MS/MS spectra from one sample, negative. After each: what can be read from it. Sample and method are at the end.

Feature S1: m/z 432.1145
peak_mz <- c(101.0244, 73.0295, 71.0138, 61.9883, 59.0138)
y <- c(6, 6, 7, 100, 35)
Precursor ion composition C17H22NO12-; no structure assigned. Collision energy 27.5.
Fragment ions: 59.0138 C2H3O2-; 71.0138 C3H3O2-; 73.0295 C3H5O2-; 101.0244 C4H5O3-

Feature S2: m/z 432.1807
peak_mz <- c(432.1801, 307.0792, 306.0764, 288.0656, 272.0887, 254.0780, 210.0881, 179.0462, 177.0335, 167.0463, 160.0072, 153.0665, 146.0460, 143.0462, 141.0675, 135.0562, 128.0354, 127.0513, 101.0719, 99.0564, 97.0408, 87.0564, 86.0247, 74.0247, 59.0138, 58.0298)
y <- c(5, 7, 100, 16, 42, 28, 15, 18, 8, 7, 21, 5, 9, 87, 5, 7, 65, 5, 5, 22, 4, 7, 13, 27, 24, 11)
Ion C18H30N3O7S-, likely [M-H]- of C18H31N3O7S; structure open. Class: Carboxylic acids and derivatives. Collision energy 27.5.
Fragment ions: 58.0298 C2H4NO-; 59.0138 C2H3O2-; 74.0247 C2H4NO2-; 86.0247 C3H4NO2-; 87.0564 C3H7N2O-; 97.0408 C4H5N2O-; 99.0564 C4H7N2O-; 101.0719 C4H9N2O-; 127.0513 C5H7N2O2-; 128.0354 C5H6NO3-; 135.0562 C7H7N2O-; 141.0675 C6H9N2O2-; 143.0462 C5H7N2O3-; 146.0460 C5H8NO4-; 153.0665 C7H9N2O2-; 160.0072 C5H6NO3S-; 167.0463 C7H7N2O3-; 179.0462 C8H7N2O3-; 210.0881 C9H12N3O3-; 254.0780 C10H12N3O5-; 272.0887 C10H14N3O6-; 306.0764 C10H16N3O6S-; 432.1801 C18H30N3O7S- (precursor)
Candidates for C18H31N3O7S [M-H]-, with the chance of each: CCCCCC(CC=O)SCC(NC(=O)CCC(N)C(=O)O)C(=O)NCC(=O)O, p=0.11; CCCCCC(=O)CCSCC(NC(=O)CCC(N)C(=O)O)C(=O)NCC(=O)O (in silico), p=0.11; something else, p=0.78

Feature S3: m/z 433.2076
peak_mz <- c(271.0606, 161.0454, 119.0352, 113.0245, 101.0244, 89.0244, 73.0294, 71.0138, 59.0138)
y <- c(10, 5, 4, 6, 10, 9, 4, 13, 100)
Composition C20H33O10-; not identified further. Collision energy 27.5.
Fragment ions: 59.0138 C2H3O2-; 71.0138 C3H3O2-; 73.0294 C3H5O2-; 89.0244 C3H5O3-; 101.0244 C4H5O3-; 113.0245 C5H5O3-; 119.0352 C4H7O4-; 161.0454 C6H9O5-

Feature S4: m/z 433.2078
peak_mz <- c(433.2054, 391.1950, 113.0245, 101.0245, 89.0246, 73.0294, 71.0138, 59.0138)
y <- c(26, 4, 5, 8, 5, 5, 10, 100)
Composition C20H33O10-; not identified further. Collision energy 27.5.
Fragment ions: 59.0138 C2H3O2-; 71.0138 C3H3O2-; 73.0294 C3H5O2-; 89.0246 C3H5O3-; 101.0245 C4H5O3-; 113.0245 C5H5O3-; 433.2054 C20H33O10- (precursor)

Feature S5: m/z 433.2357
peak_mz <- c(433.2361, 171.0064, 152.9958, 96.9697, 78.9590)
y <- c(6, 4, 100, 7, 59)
Ion C21H38O7P-, likely [M-H]- of C21H39O7P; structure open. Class: Glycerophospholipids. Collision energy 27.5.
Fragment ions: 78.9590 O3P-; 96.9697 H2O4P-; 152.9958 C3H6O5P-; 171.0064 C3H8O6P-; 433.2361 C21H38O7P- (precursor)

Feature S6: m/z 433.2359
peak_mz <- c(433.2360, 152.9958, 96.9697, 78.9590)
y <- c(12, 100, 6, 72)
Ion C21H38O7P-, likely [M-H]- of C21H39O7P; structure open. Class: Glycerophospholipids. Collision energy 27.5.
Fragment ions: 78.9590 O3P-; 96.9697 H2O4P-; 152.9958 C3H6O5P-; 433.2360 C21H38O7P- (precursor)

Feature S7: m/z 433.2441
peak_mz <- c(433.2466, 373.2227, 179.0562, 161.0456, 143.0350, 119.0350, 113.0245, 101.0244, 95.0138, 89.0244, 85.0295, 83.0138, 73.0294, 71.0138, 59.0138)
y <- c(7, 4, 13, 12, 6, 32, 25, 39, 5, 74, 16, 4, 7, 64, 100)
Composition C21H37O9-; not identified further. Collision energy 27.5.
Fragment ions: 59.0138 C2H3O2-; 71.0138 C3H3O2-; 73.0294 C3H5O2-; 83.0138 C4H3O2-; 85.0295 C4H5O2-; 89.0244 C3H5O3-; 95.0138 C5H3O2-; 101.0244 C4H5O3-; 113.0245 C5H5O3-; 119.0350 C4H7O4-; 143.0350 C6H7O4-; 161.0456 C6H9O5-; 179.0562 C6H11O6-; 433.2466 C21H37O9- (precursor)

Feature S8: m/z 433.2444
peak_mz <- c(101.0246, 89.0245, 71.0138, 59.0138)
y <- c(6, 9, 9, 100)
Composition C21H37O9-; not identified further. Collision energy 27.5.
Fragment ions: 59.0138 C2H3O2-; 71.0138 C3H3O2-; 89.0245 C3H5O3-; 101.0246 C4H5O3-

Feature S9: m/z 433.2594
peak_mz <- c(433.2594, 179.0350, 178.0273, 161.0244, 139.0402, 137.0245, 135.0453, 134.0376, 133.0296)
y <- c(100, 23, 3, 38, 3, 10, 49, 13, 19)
Ion C25H37O6-, likely [M-H]- of C25H38O6; structure open. Collision energy 27.5.
Fragment ions: 133.0296 C8H5O2-; 134.0376 C8H6O2-•; 135.0453 C8H7O2-; 137.0245 C7H5O3-; 139.0402 C7H7O3-; 161.0244 C9H5O3-; 179.0350 C9H7O4-; 433.2594 C25H37O6- (precursor)

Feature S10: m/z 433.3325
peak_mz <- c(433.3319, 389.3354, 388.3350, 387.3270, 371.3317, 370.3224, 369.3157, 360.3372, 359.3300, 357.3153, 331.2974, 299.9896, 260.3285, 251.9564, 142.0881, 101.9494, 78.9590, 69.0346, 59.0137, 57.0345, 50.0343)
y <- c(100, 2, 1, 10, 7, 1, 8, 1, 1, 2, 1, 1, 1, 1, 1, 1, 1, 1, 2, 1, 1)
Composition C27H45O4-; not identified further. Collision energy 27.5.
Fragment ions: 57.0345 C3H5O-; 59.0137 C2H3O2-; 69.0346 C4H5O-; 371.3317 C26H43O- loss of CH2O3; 387.3270 C26H43O2- loss of CH2O2; 388.3350 C26H44O2-•; 433.3319 C27H45O4- (precursor)

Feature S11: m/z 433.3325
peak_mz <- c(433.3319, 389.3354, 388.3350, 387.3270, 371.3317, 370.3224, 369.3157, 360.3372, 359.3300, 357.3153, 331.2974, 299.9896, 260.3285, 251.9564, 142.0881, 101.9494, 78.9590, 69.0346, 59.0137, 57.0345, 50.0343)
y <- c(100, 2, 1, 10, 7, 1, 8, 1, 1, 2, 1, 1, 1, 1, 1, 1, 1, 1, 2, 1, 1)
Composition C27H45O4-; not identified further. Collision energy 27.5.
Fragment ions: 57.0345 C3H5O-; 59.0137 C2H3O2-; 69.0346 C4H5O-; 371.3317 C26H43O- loss of CH2O3; 387.3270 C26H43O2- loss of CH2O2; 388.3350 C26H44O2-•; 433.3319 C27H45O4- (precursor)

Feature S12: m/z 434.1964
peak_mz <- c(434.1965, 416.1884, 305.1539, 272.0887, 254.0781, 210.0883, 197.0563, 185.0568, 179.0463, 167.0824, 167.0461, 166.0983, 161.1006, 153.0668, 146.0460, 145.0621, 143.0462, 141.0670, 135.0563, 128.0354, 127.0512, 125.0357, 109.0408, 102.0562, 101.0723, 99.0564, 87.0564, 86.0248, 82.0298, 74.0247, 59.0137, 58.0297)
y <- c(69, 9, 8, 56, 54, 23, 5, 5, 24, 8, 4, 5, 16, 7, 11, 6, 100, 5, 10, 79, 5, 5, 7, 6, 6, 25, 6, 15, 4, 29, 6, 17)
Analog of S-hexyl-glutathione (CCCCCCSCC(NC(=O)CCC(N)C(=O)O)C(=O)NCC(=O)O); mass difference +44.0262, +C2H4O. Ion C18H32N3O7S-, neutral C18H33N3O7S. Treat the relationship as a lead only. Collision energy 27.5.
Fragment ions: 58.0297 C2H4NO-; 74.0247 C2H4NO2-; 82.0298 C4H4NO-; 86.0248 C3H4NO2-; 87.0564 C3H7N2O-; 99.0564 C4H7N2O-; 101.0723 C4H9N2O-; 102.0562 C4H8NO2-; 125.0357 C5H5N2O2-; 127.0512 C5H7N2O2-; 128.0354 C5H6NO3-; 135.0563 C7H7N2O-; 141.0670 C6H9N2O2-; 143.0462 C5H7N2O3-; 145.0621 C5H9N2O3-; 146.0460 C5H8NO4-; 153.0668 C7H9N2O2-; 161.1006 C8H17OS-; 166.0983 C8H12N3O-; 167.0461 C7H7N2O3-; 167.0824 C8H11N2O2-; 179.0463 C8H7N2O3-; 185.0568 C7H9N2O4-; 197.0563 C8H9N2O4-; 210.0883 C9H12N3O3-; 254.0781 C10H12N3O5-; 272.0887 C10H14N3O6-; 305.1539 C13H25N2O4S-; 416.1884 C18H30N3O6S- loss of H2O; 434.1965 C18H32N3O7S- (precursor)

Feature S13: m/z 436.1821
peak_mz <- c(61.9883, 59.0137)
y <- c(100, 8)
Precursor ion composition C18H30NO11-; no structure assigned. Collision energy 27.5.
Fragment ions: 59.0137 C2H3O2-

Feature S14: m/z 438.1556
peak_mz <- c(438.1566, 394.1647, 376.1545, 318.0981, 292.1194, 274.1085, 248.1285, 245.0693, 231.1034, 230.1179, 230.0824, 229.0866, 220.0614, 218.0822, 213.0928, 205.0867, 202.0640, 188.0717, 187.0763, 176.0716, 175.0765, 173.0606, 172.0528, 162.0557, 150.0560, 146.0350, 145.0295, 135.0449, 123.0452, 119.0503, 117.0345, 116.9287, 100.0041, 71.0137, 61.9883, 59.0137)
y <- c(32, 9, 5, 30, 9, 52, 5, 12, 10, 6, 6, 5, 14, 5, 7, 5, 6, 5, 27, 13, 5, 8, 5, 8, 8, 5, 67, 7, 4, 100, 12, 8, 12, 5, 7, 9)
Ion C24H24NO7-, likely [M-H]- of C24H25NO7; structure open. Collision energy 27.5.
Fragment ions: 59.0137 C2H3O2-; 71.0137 C3H3O2-; 100.0041 C3H2NO3-; 117.0345 C8H5O-; 119.0503 C8H7O-; 123.0452 C7H7O2-; 135.0449 C8H7O2-; 145.0295 C9H5O2-; 150.0560 C8H8NO2-; 162.0557 C9H8NO2-; 173.0606 C11H9O2-; 175.0765 C11H11O2-; 176.0716 C10H10NO2-; 187.0763 C12H11O2-; 188.0717 C11H10NO2-; 205.0867 C12H13O3-; 213.0928 C14H13O2-; 218.0822 C12H12NO3-; 220.0614 C11H10NO4-; 230.0824 C13H12NO3-; 231.1034 C14H15O3-; 245.0693 C13H11NO4-•; 274.1085 C15H16NO4-; 292.1194 C15H18NO5-; 438.1566 C24H24NO7- (precursor)

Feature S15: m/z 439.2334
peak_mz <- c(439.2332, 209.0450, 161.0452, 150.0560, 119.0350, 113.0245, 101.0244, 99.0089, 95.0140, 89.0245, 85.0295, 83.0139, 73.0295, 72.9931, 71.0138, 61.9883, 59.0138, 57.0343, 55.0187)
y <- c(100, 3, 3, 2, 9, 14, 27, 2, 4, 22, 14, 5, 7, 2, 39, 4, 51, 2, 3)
Ion C23H35O8-, likely [M-H]- of C23H36O8; structure open. Class: Prenol lipids. Collision energy 27.5.
Fragment ions: 55.0187 C3H3O-; 57.0343 C3H5O-; 59.0138 C2H3O2-; 71.0138 C3H3O2-; 72.9931 C2HO3-; 73.0295 C3H5O2-; 83.0139 C4H3O2-; 85.0295 C4H5O2-; 89.0245 C3H5O3-; 95.0140 C5H3O2-; 99.0089 C4H3O3-; 101.0244 C4H5O3-; 113.0245 C5H5O3-; 119.0350 C4H7O4-; 161.0452 C6H9O5-; 439.2332 C23H35O8- (precursor)

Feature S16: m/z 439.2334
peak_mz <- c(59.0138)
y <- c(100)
Ion C23H35O8-, likely [M-H]- of C23H36O8; structure open. Class: Prenol lipids. Collision energy 27.5.
Fragment ions: 59.0138 C2H3O2-

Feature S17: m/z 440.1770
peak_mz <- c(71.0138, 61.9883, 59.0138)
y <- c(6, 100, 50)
The ion is best explained as C17H30NO12-. Collision energy 27.5.
Fragment ions: 59.0138 C2H3O2-; 71.0138 C3H3O2-

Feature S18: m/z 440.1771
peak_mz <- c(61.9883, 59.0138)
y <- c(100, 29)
Precursor ion composition C17H30NO12-; no structure assigned. Collision energy 27.5.
Fragment ions: 59.0138 C2H3O2-

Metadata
Species named by the depositors: Adiantum capillus-veneris
MS platform: Q Exactive
Dataset: Reference metabolome of Adiantum capillus-veneris, several tissues, redundant spectra removed
